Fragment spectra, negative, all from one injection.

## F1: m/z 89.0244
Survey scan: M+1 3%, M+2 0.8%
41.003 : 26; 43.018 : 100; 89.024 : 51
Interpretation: Ion formula C3H5O3-; adduct and structure open. Confidence 1.00. Elutes at 345 s. Energy setting: 35.
Peaks:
  41.003: C2HO- loss of CH4O2
  43.018: C2H3O- loss of CH2O2
  89.024: C3H5O3- precursor

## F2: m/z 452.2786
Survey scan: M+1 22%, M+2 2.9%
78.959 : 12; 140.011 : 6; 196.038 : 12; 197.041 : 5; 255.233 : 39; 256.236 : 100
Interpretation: lysophosphatidylethanolamine; LPE 16:0; C21H44NO7P; [M-H]-. Elutes at 337 s. Energy setting: 35.
Peaks:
  78.959: O3P-
  140.011: C2H7NO4P-
  196.038: C5H11NO5P-
  255.233: C16H31O2-

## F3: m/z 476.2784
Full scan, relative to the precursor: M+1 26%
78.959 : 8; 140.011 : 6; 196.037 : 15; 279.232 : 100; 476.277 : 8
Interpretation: LPE 18:2, C23H44NO7P, [M-H]-; lysophosphatidylethanolamine by its class-specific fragments. Elutes at 338 s. Energy setting: 35.
Peaks:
  78.959: O3P-
  140.011: C2H7NO4P-
  196.037: C5H11NO5P-
  279.232: C18H31O2-
  476.277: C23H43NO7P- precursor

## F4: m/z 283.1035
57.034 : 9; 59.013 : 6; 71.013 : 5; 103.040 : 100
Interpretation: Ion formula C10H19O9-; adduct and structure open. Confidence 0.99. Elutes at 339 s. Energy setting: 35.
Peaks:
  57.034: C3H5O-
  59.013: C2H3O2-
  71.013: C3H3O2-
  103.040: C4H7O3-

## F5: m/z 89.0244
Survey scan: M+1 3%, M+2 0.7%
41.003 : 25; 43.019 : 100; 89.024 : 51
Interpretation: Ion formula C3H5O3-; adduct and structure open. Confidence 1.00. Elutes at 350 s. Energy setting: 35.
Peaks:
  41.003: C2HO- loss of CH4O2
  43.019: C2H3O- loss of CH2O2
  89.024: C3H5O3- precursor

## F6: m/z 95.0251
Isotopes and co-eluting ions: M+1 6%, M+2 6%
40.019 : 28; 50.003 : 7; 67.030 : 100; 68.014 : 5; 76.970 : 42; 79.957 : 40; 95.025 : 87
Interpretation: Likely formula C4H4N2O ([M-H]-, ion C4H3N2O-). Confidence 0.99. Elutes at 340 s. Energy setting: 35.
Candidates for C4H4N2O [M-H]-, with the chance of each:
  24% 1H-imidazole-5-carbaldehyde, O=Cc1cnc[nH]1
  3% 2-Hydroxypyrazine, O=c1cncc[nH]1
  73% none of these
Peaks:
  40.019: C2H2N- loss of C2HNO
  50.003: C3N- loss of CH3NO
  67.030: C3H3N2- loss of CO
  68.014: C3H2NO- loss of HCN
  95.025: C4H3N2O- precursor

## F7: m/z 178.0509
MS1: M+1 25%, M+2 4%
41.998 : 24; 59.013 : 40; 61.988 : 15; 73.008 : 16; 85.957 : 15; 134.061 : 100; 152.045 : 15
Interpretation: Ion formula C9H8NO3-; adduct and structure open. Confidence 1.00. Elutes at 340 s. Energy setting: 35.
Peaks:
  41.998: CNO-
  59.013: C2H3O2-
  134.061: C8H8NO- loss of CO2

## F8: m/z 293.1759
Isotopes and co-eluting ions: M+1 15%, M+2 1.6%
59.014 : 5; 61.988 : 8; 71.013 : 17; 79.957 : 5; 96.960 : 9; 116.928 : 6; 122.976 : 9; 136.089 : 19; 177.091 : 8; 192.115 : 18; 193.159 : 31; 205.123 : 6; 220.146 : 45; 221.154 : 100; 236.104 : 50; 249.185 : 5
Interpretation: Ion formula C17H25O4-; adduct and structure open. Likely class: Prenol lipids. Confidence 1.00. Elutes at 351 s. Energy setting: 35.
Peaks:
  59.014: C2H3O2-
  71.013: C3H3O2-
  136.089: C9H12O-•
  177.091: C11H13O2-
  192.115: C12H16O2-•
  193.159: C13H21O-
  205.123: C13H17O2- loss of C4H8O2
  220.146: C14H20O2-•
  221.154: C14H21O2- loss of C3H4O2
  236.104: C13H16O4-•
  249.185: C16H25O2- loss of CO2

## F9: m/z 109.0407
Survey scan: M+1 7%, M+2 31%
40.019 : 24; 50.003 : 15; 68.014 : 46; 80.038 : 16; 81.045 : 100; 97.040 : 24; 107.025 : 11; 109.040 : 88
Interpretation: Ion formula C5H5N2O-; adduct and structure open. Likely class: Azoles. Confidence 1.00. Elutes at 349 s. Energy setting: 35.
Peaks:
  40.019: C2H2N- loss of C3H3NO
  50.003: C3N- loss of C2H5NO
  68.014: C3H2NO- loss of C2H3N
  80.038: C4H4N2-•
  81.045: C4H5N2- loss of CO
  109.040: C5H5N2O- precursor

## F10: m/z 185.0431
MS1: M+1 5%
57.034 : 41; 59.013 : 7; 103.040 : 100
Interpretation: Likely formula C6H12O5 ([M+Na-2H]-, ion C6H10NaO5-). Likely class: Organooxygen compounds. Another ion of the same compound would help confirm this. Confidence 0.91. Elutes at 339 s. Energy setting: 35.
Peaks:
  57.034: C3H5O-
  59.013: C2H3O2-
  103.040: C4H7O3- loss of C2H3NaO2

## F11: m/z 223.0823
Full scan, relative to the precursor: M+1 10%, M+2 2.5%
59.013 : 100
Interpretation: Ion formula C8H15O7-; adduct and structure open. Confidence 0.99. Elutes at 339 s. Energy setting: 35.
Peaks:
  59.013: C2H3O2-

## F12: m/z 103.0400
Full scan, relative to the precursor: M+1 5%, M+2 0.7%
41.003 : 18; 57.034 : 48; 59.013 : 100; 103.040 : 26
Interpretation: Ion formula C4H7O3-; adduct and structure open. Confidence 1.00. Elutes at 346 s. Energy setting: 35.
Peaks:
  41.003: C2HO- loss of C2H6O2
  57.034: C3H5O- loss of CH2O2
  59.013: C2H3O2- loss of C2H4O
  103.040: C4H7O3- precursor

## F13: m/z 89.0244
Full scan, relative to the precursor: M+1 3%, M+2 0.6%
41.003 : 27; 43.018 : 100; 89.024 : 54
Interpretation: Ion formula C3H5O3-; adduct and structure open. Confidence 1.00. Elutes at 341 s. Energy setting: 35.
Peaks:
  41.003: C2HO- loss of CH4O2
  43.018: C2H3O- loss of CH2O2
  89.024: C3H5O3- precursor

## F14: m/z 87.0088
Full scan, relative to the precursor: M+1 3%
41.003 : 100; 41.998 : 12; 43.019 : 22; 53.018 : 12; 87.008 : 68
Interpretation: Ion formula C3H3O3-; adduct and structure open. Confidence 1.00. Elutes at 338 s. Energy setting: 35.
Peaks:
  41.003: C2HO- loss of CH2O2
  43.019: C2H3O- loss of CO2
  87.008: C3H3O3- precursor

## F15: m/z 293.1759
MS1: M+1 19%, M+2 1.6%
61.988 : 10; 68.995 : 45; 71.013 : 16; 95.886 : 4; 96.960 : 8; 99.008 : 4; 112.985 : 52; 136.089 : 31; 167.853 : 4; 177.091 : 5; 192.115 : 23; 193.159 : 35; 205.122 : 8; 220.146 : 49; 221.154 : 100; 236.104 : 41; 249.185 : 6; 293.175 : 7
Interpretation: Likely formula C17H26O4 ([M-H]-, ion C17H25O4-). Confidence 0.97. Elutes at 346 s. Energy setting: 35.
Candidates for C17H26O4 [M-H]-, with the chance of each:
  12% CC(C)(C)C1=CC(O)(CCC(=O)O)C=C(C(C)(C)C)C1=O
  11% 2-(3,5-ditert-butyl-4-hydroxyphenoxy)propanoic acid, CC(Oc1cc(C(C)(C)C)c(O)c(C(C)(C)C)c1)C(=O)O
  77% none of these
Peaks:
  71.013: C3H3O2-
  99.008: C4H3O3-
  136.089: C9H12O-•
  177.091: C11H13O2-
  192.115: C12H16O2-•
  193.159: C13H21O-
  205.122: C13H17O2- loss of C4H8O2
  220.146: C14H20O2-•
  221.154: C14H21O2- loss of C3H4O2
  236.104: C13H16O4-•
  249.185: C16H25O2- loss of CO2
  293.175: C17H25O4- precursor

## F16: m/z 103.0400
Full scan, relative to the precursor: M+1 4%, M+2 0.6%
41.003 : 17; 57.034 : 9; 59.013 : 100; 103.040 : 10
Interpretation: Ion formula C4H7O3-; adduct and structure open. Confidence 1.00. Elutes at 351 s. Energy setting: 35.
Peaks:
  41.003: C2HO- loss of C2H6O2
  57.034: C3H5O- loss of CH2O2
  59.013: C2H3O2- loss of C2H4O
  103.040: C4H7O3- precursor

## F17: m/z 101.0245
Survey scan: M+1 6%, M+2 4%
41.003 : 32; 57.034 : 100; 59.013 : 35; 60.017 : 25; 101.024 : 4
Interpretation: Ion formula C4H5O3-; adduct and structure open. May be an in-source fragment. Confidence 1.00. Elutes at 346 s. Energy setting: 35.
Peaks:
  41.003: C2HO- loss of C2H4O2
  57.034: C3H5O- loss of CO2
  59.013: C2H3O2- loss of C2H2O
  101.024: C4H5O3- precursor

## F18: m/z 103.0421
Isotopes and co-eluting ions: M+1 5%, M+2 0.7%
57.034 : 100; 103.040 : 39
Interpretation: Ion formula C4H7O3-; adduct and structure open. Confidence 0.92. Elutes at 339 s. Energy setting: 35.
Peaks:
  57.034: C3H5O- loss of CH2O2
  103.040: C4H7O3- precursor

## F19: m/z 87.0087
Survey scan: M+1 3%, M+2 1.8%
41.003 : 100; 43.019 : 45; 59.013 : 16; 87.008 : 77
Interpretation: Ion formula C3H3O3-; adduct and structure open. May be an in-source fragment. Confidence 1.00. Elutes at 349 s. Energy setting: 35.
Peaks:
  41.003: C2HO- loss of CH2O2
  43.019: C2H3O- loss of CO2
  59.013: C2H3O2- loss of CO
  87.008: C3H3O3- precursor

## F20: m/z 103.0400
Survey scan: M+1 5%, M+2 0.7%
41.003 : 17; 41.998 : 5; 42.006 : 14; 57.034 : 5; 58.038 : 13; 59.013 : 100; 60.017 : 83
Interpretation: Ion formula C4H7O3-; adduct and structure open. Confidence 1.00. Elutes at 352 s. Energy setting: 35.
Peaks:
  41.003: C2HO- loss of C2H6O2
  57.034: C3H5O- loss of CH2O2
  59.013: C2H3O2- loss of C2H4O

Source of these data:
Species: Homo sapiens
Acquired on: Thermo Orbitrap Fusion Lumos Tribrid
Preparation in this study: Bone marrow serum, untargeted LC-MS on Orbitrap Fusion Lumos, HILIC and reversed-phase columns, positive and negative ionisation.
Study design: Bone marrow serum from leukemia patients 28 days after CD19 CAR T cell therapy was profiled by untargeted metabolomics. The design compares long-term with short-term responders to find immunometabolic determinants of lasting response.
Treatment: CD19 CAR T cell therapy
Method: HILIC negative
Time: day 28 after CAR T infusion
Clinical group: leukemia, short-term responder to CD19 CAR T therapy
Material: bone marrow serum
Title: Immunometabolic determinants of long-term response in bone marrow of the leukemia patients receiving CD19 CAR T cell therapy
